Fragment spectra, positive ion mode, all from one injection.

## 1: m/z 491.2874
136.076; 18% C8H10NO+
229.154; 100% C11H21N2O3+
230.158; 14%
235.144; 10% C13H19N2O2+
Result: The ion is C25H39N4O6+. tR 1.8 min.

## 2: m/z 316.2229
84.081; 5% C5H10N+
86.097; 100% C5H12N+
87.100; 7%
116.071; 7% C5H10NO2+
120.081; 5% C8H10N+ (loss of C7H20N2O4)
129.102; 4% C6H13N2O+ (loss of C9H17NO3)
132.102; 11% C6H14NO2+ (loss of C9H16N2O2)
157.133; 91% C8H17N2O+ (loss of C7H13NO3)
158.137; 9%
185.128; 34% C9H17N2O2+ (loss of C6H13NO2)
186.132; 5%
203.139; 8% C9H19N2O3+ (loss of C6H11NO)
Result: Ion C15H30N3O4+, likely [M+H]+ of C15H29N3O4; structure open. tR 1.8 min.
Candidates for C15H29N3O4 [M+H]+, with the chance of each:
  Ala-Ile-Ile, CCC(C)C(NC(=O)C(NC(=O)C(C)N)C(C)CC)C(=O)O (0.08)
  Ala-Ile-Leu, CCC(C)C(NC(=O)C(C)N)C(=O)NC(CC(C)C)C(=O)O (0.06)
  Ala-Leu-Ile, CCC(C)C(NC(=O)C(CC(C)C)NC(=O)C(C)N)C(=O)O (0.05)
  Ala-Leu-Leu, CC(C)CC(NC(=O)C(CC(C)C)NC(=O)C(C)N)C(=O)O (0.03)
  something else (0.78)

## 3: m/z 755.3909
86.097; 31% C5H12N+
115.087; 5% C5H11N2O+
167.081; 16% C8H11N2O2+
183.149; 5% C10H19N2O+
184.108; 14% C8H14N3O2+
195.076; 9% C9H11N2O3+
212.103; 67% C9H14N3O3+
213.106; 7%
229.154; 100% C11H21N2O3+
230.158; 13%
309.144; 6% C15H21N2O5+
440.250; 37%
441.254; 10%
Result: Ion C33H55N8O12+, likely [M+H]+ of C33H54N8O12; structure open. tR 1.9 min.

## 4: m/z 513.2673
84.081; 3% C5H10N+
86.097; 17% C5H12N+
110.071; 7% C5H8N3+
120.081; 5% C8H10N+
129.102; 6% C6H13N2O+
136.076; 5% C8H10NO+
138.052; 11% C5H9NNaO2+
155.081; 5% C7H11N2O2+
158.057; 4% C8H9NNaO+
167.081; 4% C8H11N2O2+
183.149; 7% C10H19N2O+
229.154; 17% C11H21N2O3+
251.136; 3% C8H19N4O5+
303.131; 23%
304.134; 4%
400.184; 47% C19H27N3NaO5+ (loss of C6H11NO)
401.187; 12%
513.268; 100% precursor
Result: Ion C25H38N4NaO6+, likely [M+Na]+ of C25H38N4O6; structure open. This ion alone may not settle the call. tR 1.9 min.

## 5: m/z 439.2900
86.097; 35% C5H12N+
98.060; 9% C5H8NO+
116.071; 8% C5H10NO2+
120.081; 5% C8H10N+
126.055; 9% C6H8NO2+
167.081; 8% C8H11N2O2+
183.149; 35% C10H19N2O+
184.108; 6% C8H14N3O2+
195.076; 5% C9H11N2O3+
211.144; 35% C11H19N2O2+
212.103; 20% C9H14N3O3+
212.147; 6%
215.139; 9% C10H19N2O3+
229.154; 100% C11H21N2O3+
230.158; 11%
326.207; 45% C16H28N3O4+ (loss of C6H11NO)
327.210; 11%
439.292; 10% precursor
Result: Ion C22H39N4O5+, likely [M+H]+ of C22H38N4O5; structure open. Likely class: Polypeptides. tR 1.9 min.
Candidates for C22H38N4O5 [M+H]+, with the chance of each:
  CC(C)CC(N)C(=O)N1CCCC1C(=O)N1CCCC1C(=O)NC(CC(C)C)C(=O)O (0.09)
  CCC(C)C(N)C(=O)N1CCCC1C(=O)N1CCCC1C(=O)NC(CC(C)C)C(=O)O (in silico) (0.07)
  CCC(C)C(NC(=O)C1CCCN1C(=O)C1CCCN1C(=O)C(N)CC(C)C)C(=O)O (in silico) (0.04)
  CCC(C)C(N)C(=O)N1CCCC1C(=O)N1CCCC1C(=O)NC(C(=O)O)C(C)CC (in silico) (0.04)
  something else (0.76)

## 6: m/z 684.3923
86.097; 39% C5H12N+
133.061; 7% C4H9N2O3+
185.165; 6% C10H21N2O+
213.087; 11% C9H13N2O4+
215.139; 29% C10H19N2O3+
230.113; 100% C9H16N3O4+
231.116; 11%
243.134; 69% C11H19N2O4+
244.137; 9%
329.181; 4%
356.217; 30% C17H30N3O5+
357.220; 7%
427.291; 5%
455.286; 8%
Result: Ion C31H54N7O10+, likely [M+H]+ of C31H53N7O10; structure open. tR 1.8 min.

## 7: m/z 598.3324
86.060; 2% C4H8NO+
86.097; 7% C5H12N+
110.071; 2% C5H8N3+
129.102; 3% C6H13N2O+
132.053; 4% C5H7N3Na+
171.076; 3% C7H11N2O3+
245.137; 2%
251.136; 3%
291.142; 5%
348.189; 3%
387.211; 2% C17H28N6NaO3+
388.195; 15%
389.197; 3%
455.273; 14% C22H36N6NaO3+ (loss of C6H9NO3)
456.276; 4%
501.279; 23% C23H38N6NaO5+ (loss of C5H7NO)
502.282; 7%
598.332; 100% precursor
Result: Ion C28H45N7NaO6+, likely [M+Na]+ of C28H45N7O6; structure open. Likely class: Polypeptides. tR 1.8 min.
Candidates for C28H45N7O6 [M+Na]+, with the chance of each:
  CC(C)CC(NC(=O)C1CCCN1C(=O)C(CC(C)C)NC(=O)C(N)Cc1cnc[nH]1)C(=O)N1CCCC1C(=O)O (0.08)
  CCC(C)C(NC(=O)C1CCCN1C(=O)C(NC(=O)C(N)Cc1cnc[nH]1)C(C)CC)C(=O)N1CCCC1C(=O)O (in silico) (0.03)
  something else (0.89)

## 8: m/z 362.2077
86.097; 26% C5H12N+
110.071; 4% C5H8N3+
116.071; 6% C5H10NO2+
120.081; 7% C8H10N+
129.102; 4% C6H13N2O+
166.086; 5% C9H12NO2+ (loss of C10H16N2O2)
169.133; 100% C9H17N2O+ (loss of C10H11NO3)
170.137; 12%
197.128; 49% C10H17N2O2+ (loss of C9H11NO2)
198.132; 7%
263.139; 4% C14H19N2O3+ (loss of C5H9NO)
265.154; 7% C14H21N2O3+ (loss of C5H7NO)
317.167; 4%
362.207; 9% precursor
Result: Ion C19H28N3O4+, likely [M+H]+ of C19H27N3O4; structure open. tR 1.8 min.
Candidates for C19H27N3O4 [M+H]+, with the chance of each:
  Pro-Val-Phe, CC(C)C(NC(=O)C1CCCN1)C(=O)NC(Cc1ccccc1)C(=O)O (0.47)
  something else (0.53)

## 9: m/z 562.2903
104.053; 24% C4H10NS+
175.108; 4% C7H15N2O3+
185.092; 14% C8H13N2O3+
203.102; 6% C8H15N2O4+
229.154; 100% C11H21N2O3+
230.158; 14%
360.195; 8% C16H30N3O4S+
Result: Ion C24H44N5O8S+, likely [M+H]+ of C24H43N5O8S; structure open. tR 1.8 min.

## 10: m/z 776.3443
86.097; 5% C5H12N+
88.040; 10% C3H6NO2+
136.076; 38% C8H10NO+
159.076; 6% C6H11N2O3+
197.128; 25% C10H17N2O2+
203.102; 100% C8H15N2O4+
204.106; 9%
225.123; 28% C11H17N2O3+
340.150; 41% C15H22N3O6+
341.153; 8%
366.165; 6%
383.192; 18%
411.187; 51%
412.190; 12%
574.250; 4%
Result: Ion C35H50N7O13+, likely [M+H]+ of C35H49N7O13; structure open. tR 1.8 min.
Candidates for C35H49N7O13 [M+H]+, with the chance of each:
  CC(C)CC(NC(=O)C1CCC(=O)N1)C(=O)NC(CC(=O)O)C(=O)NC(C)C(=O)NC(Cc1ccc(O)cc1)C(=O)N1CCCC1C(=O)NC(CO)C(=O)O (in silico) (0.10)
  something else (0.90)

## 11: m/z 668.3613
167.081; 12% C8H11N2O2+
184.108; 11% C8H14N3O2+
195.076; 9% C9H11N2O3+
201.123; 7% C9H17N2O3+
212.103; 58% C9H14N3O3+
213.106; 6%
229.154; 100% C11H21N2O3+
230.158; 14%
309.144; 5% C15H21N2O5+
440.250; 31%
441.253; 9%
Result: Ion C30H50N7O10+, likely [M+H]+ of C30H49N7O10; structure open. tR 1.8 min.

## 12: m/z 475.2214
171.076; 16% C7H11N2O3+
183.149; 4% C10H19N2O+
219.080; 9%
229.154; 100% C11H21N2O3+
230.158; 14%
Result: The ion is C20H35N4O7S+. tR 1.8 min.

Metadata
Acquired on: Q-Exactive
Preparation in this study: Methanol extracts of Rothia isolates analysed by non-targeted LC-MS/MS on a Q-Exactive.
Run type: medium control
Extract: methanol
Data set: Rothia Isolates
Keywords: Metabolic profile, Rothia, Valinomycin, non-targeted LC-MS/MS
Repository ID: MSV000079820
